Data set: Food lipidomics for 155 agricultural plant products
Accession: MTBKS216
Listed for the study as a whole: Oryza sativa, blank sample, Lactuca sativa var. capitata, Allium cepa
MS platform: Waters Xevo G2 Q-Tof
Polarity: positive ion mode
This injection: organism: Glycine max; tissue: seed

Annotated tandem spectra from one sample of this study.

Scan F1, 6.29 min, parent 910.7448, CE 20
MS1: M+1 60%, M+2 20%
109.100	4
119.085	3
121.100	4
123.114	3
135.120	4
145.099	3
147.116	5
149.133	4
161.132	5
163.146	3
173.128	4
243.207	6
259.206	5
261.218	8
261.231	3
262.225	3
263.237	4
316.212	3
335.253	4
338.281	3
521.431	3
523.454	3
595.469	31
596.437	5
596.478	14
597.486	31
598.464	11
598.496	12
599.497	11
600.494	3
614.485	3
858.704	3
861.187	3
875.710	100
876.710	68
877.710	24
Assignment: Composition C57H100NO7+; not identified further. (p = 0.99).
Assigned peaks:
  109.100 C8H13+
  147.116 C11H15+
  161.132 C12H17+
  259.206 C18H27O+
  595.469 C39H63O4+
  596.478 C39H64O4+•
  597.486 C39H65O4+
  598.496 C39H66O4+•
  875.710 C57H95O6+ (H2O + NH3 lost)
  876.710 C56H94NO6+ (CH6O lost)
  877.710 C56H95NO6+•

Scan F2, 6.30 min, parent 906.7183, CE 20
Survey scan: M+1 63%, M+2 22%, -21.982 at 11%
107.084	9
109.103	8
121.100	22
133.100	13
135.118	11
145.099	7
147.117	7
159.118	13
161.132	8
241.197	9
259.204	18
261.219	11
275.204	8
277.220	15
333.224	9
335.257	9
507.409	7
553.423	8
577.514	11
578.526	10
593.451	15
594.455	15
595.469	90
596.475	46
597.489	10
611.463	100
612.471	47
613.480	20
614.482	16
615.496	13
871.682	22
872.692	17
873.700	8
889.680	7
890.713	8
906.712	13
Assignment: Level 3: C57H92O7 | [M+NH4]+ | TG 54:9;O or isomer. Sum composition; the individual chains are not resolved.
Assigned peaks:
  147.117 C11H15+
  159.118 C12H15+
  161.132 C12H17+
  259.204 C18H27O+
  335.257 C21H35O3+
  595.469 C39H63O4+
  611.463 C39H63O5+
  871.682 C57H91O6+ (H2O + NH3 lost)
  906.712 precursor

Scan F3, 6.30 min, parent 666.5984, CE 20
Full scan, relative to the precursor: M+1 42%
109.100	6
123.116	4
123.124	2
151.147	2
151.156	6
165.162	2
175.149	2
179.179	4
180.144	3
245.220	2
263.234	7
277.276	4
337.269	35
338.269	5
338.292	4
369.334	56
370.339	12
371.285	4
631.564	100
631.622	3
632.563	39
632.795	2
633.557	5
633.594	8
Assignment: Composition C41H80NO5+; not identified further. (p = 1.00).
Assigned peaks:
  109.100 C8H13+
  338.269 C20H36NO3+
  369.334 C23H45O3+
  631.564 C41H75O4+ (H2O + NH3 lost)
  632.563 C40H74NO4+ (CH6O lost)

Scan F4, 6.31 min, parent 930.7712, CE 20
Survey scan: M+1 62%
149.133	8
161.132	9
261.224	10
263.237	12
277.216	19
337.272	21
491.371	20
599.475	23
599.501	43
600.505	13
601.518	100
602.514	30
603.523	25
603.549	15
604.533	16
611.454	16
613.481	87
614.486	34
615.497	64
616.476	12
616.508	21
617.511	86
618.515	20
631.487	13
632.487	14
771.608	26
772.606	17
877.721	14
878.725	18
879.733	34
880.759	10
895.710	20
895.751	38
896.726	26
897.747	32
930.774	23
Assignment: Composition C57H104NO8+; not identified further. (p = 0.98).
Assigned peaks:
  149.133 C11H17+
  161.132 C12H17+
  263.237 C18H31O+
  277.216 C18H29O2+
  337.272 C21H37O3+
  491.371 C30H51O5+
  599.501 C39H67O4+
  601.518 C39H69O4+
  602.514 C38H68NO4+
  604.533 C38H70NO4+
  611.454 C35H63O8+
  613.481 C39H65O5+
  615.497 C39H67O5+
  616.476 C34H66NO8+
  616.508 C39H68O5+•
  617.511 C39H69O5+
  632.487 C38H66NO6+
  772.606 C47H82NO7+ (C10H22O lost)
  878.725 C56H96NO6+ (CH8O2 lost)
  879.733 C56H97NO6+•
  880.759 C53H102NO8+ (C4H2 lost)
  930.774 precursor

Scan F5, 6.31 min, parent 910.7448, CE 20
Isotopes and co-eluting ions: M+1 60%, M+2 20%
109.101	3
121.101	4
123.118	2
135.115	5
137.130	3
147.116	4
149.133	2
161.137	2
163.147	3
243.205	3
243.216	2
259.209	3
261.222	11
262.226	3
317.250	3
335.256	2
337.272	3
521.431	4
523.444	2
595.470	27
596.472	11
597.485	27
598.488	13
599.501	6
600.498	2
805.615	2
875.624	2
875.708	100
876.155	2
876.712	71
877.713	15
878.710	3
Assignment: Composition C57H100NO7+; not identified further. (p = 0.99).
Assigned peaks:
  261.222 C18H29O+
  595.470 C39H63O4+
  597.485 C39H65O4+
  599.501 C39H67O4+
  875.708 C57H95O6+ (H2O + NH3 lost)
  876.712 C56H94NO6+ (CH6O lost)

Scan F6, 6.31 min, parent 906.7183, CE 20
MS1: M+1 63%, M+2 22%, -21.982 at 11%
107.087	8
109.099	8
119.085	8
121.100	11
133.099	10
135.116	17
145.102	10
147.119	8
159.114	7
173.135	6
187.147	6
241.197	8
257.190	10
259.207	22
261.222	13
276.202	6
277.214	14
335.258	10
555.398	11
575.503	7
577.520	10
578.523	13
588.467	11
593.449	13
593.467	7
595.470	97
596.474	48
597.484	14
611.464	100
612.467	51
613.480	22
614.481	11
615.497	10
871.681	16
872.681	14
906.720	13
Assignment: [M+NH4]+ of C57H92O7. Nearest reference: TG 54:9;O; the fit is partial.
Assigned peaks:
  119.085 C9H11+
  145.102 C11H13+
  259.207 C18H27O+
  261.222 C18H29O+
  335.258 C21H35O3+
  595.470 C39H63O4+
  597.484 C39H65O4+
  611.464 C39H63O5+
  871.681 C57H91O6+ (H2O + NH3 lost)
  906.720 precursor

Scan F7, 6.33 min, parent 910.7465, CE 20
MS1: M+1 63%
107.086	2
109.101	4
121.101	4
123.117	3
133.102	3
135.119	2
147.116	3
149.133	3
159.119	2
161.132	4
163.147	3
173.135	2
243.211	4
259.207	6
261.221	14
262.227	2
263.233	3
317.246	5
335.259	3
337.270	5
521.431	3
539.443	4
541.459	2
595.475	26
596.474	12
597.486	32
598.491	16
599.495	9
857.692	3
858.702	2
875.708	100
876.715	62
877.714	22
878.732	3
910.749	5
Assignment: Composition C57H100NO7+; not identified further. (p = 0.99).
Assigned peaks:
  243.211 C18H27+
  259.207 C18H27O+
  261.221 C18H29O+
  317.246 C21H33O2+
  595.475 C39H63O4+
  597.486 C39H65O4+
  875.708 C57H95O6+ (H2O + NH3 lost)
  876.715 C57H96O6+•
  910.749 precursor

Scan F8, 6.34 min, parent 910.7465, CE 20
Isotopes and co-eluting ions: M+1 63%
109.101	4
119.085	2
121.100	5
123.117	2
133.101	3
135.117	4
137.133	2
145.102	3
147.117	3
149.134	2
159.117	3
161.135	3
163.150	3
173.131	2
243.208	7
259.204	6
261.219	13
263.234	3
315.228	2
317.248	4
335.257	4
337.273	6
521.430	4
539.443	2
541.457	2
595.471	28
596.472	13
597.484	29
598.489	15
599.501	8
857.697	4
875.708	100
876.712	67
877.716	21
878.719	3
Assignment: Composition C57H100NO7+; not identified further. (p = 0.99).
Assigned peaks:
  259.204 C18H27O+
  317.248 C21H33O2+
  337.273 C21H37O3+
  595.471 C39H63O4+
  597.484 C39H65O4+
  599.501 C39H67O4+
  875.708 C57H95O6+ (H2O + NH3 lost)
  876.712 C56H94NO6+ (CH6O lost)

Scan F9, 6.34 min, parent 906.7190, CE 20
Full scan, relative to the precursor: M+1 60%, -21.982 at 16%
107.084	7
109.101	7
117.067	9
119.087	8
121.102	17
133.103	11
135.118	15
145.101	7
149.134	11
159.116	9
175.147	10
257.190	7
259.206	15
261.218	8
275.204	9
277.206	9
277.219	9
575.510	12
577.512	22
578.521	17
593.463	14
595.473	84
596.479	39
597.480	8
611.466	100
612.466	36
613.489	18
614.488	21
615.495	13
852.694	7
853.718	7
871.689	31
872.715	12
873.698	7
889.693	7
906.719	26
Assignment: C57H92O7, [M+NH4]+: TG 54:9;O or an isomer (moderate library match).
Assigned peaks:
  109.101 C8H13+
  145.101 C11H13+
  159.116 C12H15+
  259.206 C18H27O+
  595.473 C39H63O4+
  611.466 C39H63O5+
  614.488 C39H66O5+•
  906.719 precursor

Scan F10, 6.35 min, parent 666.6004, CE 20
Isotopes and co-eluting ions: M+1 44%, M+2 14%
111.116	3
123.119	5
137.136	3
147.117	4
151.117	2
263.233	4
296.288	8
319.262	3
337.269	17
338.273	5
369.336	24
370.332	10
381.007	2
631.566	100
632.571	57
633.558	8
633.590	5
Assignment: Likely formula C41H76O5 ([M+NH4]+, ion C41H80NO5+). (p = 0.94).
Assigned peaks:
  369.336 C23H45O3+
  370.332 C22H44NO3+
  631.566 C41H75O4+ (H2O + NH3 lost)
  632.571 C41H76O4+•

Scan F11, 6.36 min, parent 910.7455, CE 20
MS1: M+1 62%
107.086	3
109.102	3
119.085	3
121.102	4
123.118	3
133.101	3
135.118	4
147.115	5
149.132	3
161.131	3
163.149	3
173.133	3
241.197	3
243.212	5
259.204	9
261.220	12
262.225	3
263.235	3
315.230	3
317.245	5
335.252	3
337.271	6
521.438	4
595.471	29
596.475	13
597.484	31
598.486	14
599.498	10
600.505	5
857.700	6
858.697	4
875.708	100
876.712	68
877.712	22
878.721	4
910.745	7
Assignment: Composition C57H100NO7+; not identified further. (p = 0.99).
Assigned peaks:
  243.212 C18H27+
  259.204 C18H27O+
  261.220 C18H29O+
  595.471 C39H63O4+
  857.700 C57H93O5+ (2 H2O + NH3 lost)
  875.708 C57H95O6+ (H2O + NH3 lost)
  876.712 C56H94NO6+ (CH6O lost)
  910.745 precursor

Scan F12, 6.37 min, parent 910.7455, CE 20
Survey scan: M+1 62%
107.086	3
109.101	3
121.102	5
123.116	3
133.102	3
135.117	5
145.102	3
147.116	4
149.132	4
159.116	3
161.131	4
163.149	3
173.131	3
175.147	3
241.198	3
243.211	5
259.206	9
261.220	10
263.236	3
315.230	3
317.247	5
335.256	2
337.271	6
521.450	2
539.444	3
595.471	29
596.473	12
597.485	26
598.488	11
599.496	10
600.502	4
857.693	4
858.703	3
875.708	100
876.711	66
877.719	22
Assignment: Composition C57H100NO7+; not identified further. (p = 0.99).
Assigned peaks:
  243.211 C18H27+
  259.206 C18H27O+
  261.220 C18H29O+
  317.247 C21H33O2+
  595.471 C39H63O4+
  597.485 C39H65O4+
  875.708 C57H95O6+ (H2O + NH3 lost)
  876.711 C56H94NO6+ (CH6O lost)
  877.719 C56H95NO6+•

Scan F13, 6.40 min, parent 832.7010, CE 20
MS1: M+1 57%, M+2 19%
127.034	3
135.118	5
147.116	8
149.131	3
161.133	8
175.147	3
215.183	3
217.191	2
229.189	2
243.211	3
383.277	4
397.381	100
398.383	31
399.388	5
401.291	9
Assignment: C51H90O7, seen as [M+NH4]+. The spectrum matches Sitoindoside I, C12CC=C3CC(OC4OC(COC(=O)CCCCCCCCCCCCCCC)C(O)C(O)C4O)CCC3(C)C1CCC1(C)C(C(C)CCC(CC)C(C)C)CCC21 (MSI level 2). Chain isomers are possible.
Assigned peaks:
  161.133 C12H17+
  243.211 C18H27+
  383.277 C22H39O5+
  397.381 C29H49+
  401.291 C22H41O6+

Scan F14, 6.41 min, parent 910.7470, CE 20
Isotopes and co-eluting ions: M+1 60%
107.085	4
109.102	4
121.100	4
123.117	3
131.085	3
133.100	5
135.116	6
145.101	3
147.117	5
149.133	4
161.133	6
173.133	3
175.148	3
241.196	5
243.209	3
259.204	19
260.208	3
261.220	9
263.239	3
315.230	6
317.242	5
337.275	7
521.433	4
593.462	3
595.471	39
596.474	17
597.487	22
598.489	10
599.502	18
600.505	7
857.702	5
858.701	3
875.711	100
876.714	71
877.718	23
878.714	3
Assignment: Composition C57H100NO7+; not identified further. (p = 0.99).
Assigned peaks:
  133.100 C10H13+
  147.117 C11H15+
  161.133 C12H17+
  241.196 C18H25+
  259.204 C18H27O+
  261.220 C18H29O+
  315.230 C21H31O2+
  337.275 C21H37O3+
  521.433 C36H57O2+
  595.471 C39H63O4+
  597.487 C39H65O4+
  599.502 C39H67O4+
  857.702 C57H93O5+ (2 H2O + NH3 lost)
  875.711 C57H95O6+ (H2O + NH3 lost)

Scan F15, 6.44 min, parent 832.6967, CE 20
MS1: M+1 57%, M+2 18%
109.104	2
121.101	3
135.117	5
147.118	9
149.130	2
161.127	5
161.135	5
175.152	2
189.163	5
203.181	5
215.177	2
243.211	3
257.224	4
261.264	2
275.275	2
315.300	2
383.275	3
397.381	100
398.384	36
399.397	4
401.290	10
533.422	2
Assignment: [M+NH4]+ of Sitoindoside I (C51H90O7); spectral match. CCCCCCCCCCCCCCCC(=O)OCC1OC(OC2CCC3(C)C(=CCC4C3CCC3(C)C(C(C)CCC(CC)C(C)C)CCC43)C2)C(O)C(O)C1O Chain, branch and double-bond positions are not determined.
Assigned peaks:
  189.163 C14H21+
  203.181 C15H23+
  243.211 C18H27+
  397.381 C29H49+
  399.397 C29H51+
  401.290 C22H41O6+

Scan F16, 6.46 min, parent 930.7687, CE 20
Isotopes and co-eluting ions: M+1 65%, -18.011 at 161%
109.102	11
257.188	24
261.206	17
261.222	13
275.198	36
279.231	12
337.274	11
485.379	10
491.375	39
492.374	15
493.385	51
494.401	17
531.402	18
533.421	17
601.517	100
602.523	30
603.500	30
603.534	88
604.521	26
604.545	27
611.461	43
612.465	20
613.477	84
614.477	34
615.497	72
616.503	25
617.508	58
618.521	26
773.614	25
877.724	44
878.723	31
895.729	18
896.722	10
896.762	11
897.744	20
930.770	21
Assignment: Composition C57H104NO8+; not identified further. (p = 0.94).
Assigned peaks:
  261.206 C14H29O4+
  261.222 C18H29O+
  279.231 C18H31O2+
  337.274 C21H37O3+
  485.379 C35H49O+
  492.374 C37H48+•
  493.385 C37H49+
  494.401 C33H52NO2+
  531.402 C33H55O5+
  533.421 C33H57O5+
  601.517 C39H69O4+
  602.523 C39H70O4+•
  603.500 C38H67O5+
  603.534 C39H71O4+
  604.545 C39H72O4+•
  614.477 C38H64NO5+
  615.497 C39H67O5+
  618.521 C39H70O5+•
  773.614 C47H83NO7+•
  877.724 C57H97O6+ (2 H2O + NH3 lost)
  878.723 C56H96NO6+ (CH8O2 lost)
  897.744 C56H99NO7+•
  930.770 precursor

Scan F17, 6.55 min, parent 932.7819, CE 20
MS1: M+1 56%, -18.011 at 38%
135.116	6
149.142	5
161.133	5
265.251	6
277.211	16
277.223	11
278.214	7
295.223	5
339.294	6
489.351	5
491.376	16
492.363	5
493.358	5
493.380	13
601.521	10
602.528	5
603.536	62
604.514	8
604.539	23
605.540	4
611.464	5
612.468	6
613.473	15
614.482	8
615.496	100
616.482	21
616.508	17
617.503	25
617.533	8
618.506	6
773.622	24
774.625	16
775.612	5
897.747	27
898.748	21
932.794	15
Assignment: Composition C57H106NO8+; not identified further. (p = 0.92).
Assigned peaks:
  161.133 C12H17+
  489.351 C37H45+
  492.363 C36H46N+
  601.521 C39H69O4+
  603.536 C39H71O4+
  604.514 C34H70NO7+
  615.496 C39H67O5+
  616.482 C34H66NO8+
  616.508 C39H68O5+•
  617.503 C38H67NO5+•
  617.533 C36H73O7+
  774.625 C47H84NO7+ (C10H22O lost)
  775.612 C47H83O8+ (C10H23N lost)
  898.748 C56H100NO7+ (CH6O lost)
  932.794 precursor

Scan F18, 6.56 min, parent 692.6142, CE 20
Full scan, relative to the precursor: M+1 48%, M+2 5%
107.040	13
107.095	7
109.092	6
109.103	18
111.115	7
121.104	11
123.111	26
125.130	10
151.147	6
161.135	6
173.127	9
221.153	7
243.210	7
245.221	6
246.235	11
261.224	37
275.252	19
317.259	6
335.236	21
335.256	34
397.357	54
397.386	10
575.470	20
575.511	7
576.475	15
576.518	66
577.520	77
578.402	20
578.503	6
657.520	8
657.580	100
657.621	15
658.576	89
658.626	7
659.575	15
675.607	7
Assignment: Composition C43H82NO5+; not identified further. (p = 0.91).
Assigned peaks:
  221.153 C14H21O2+
  243.210 C18H27+
  246.235 C18H30+•
  335.236 C24H31O+
  576.475 C36H64O5+•
  577.520 C37H69O4+ (C6H13NO lost)
  657.580 C43H77O4+ (H2O + NH3 lost)
  658.576 C42H76NO4+ (CH6O lost)
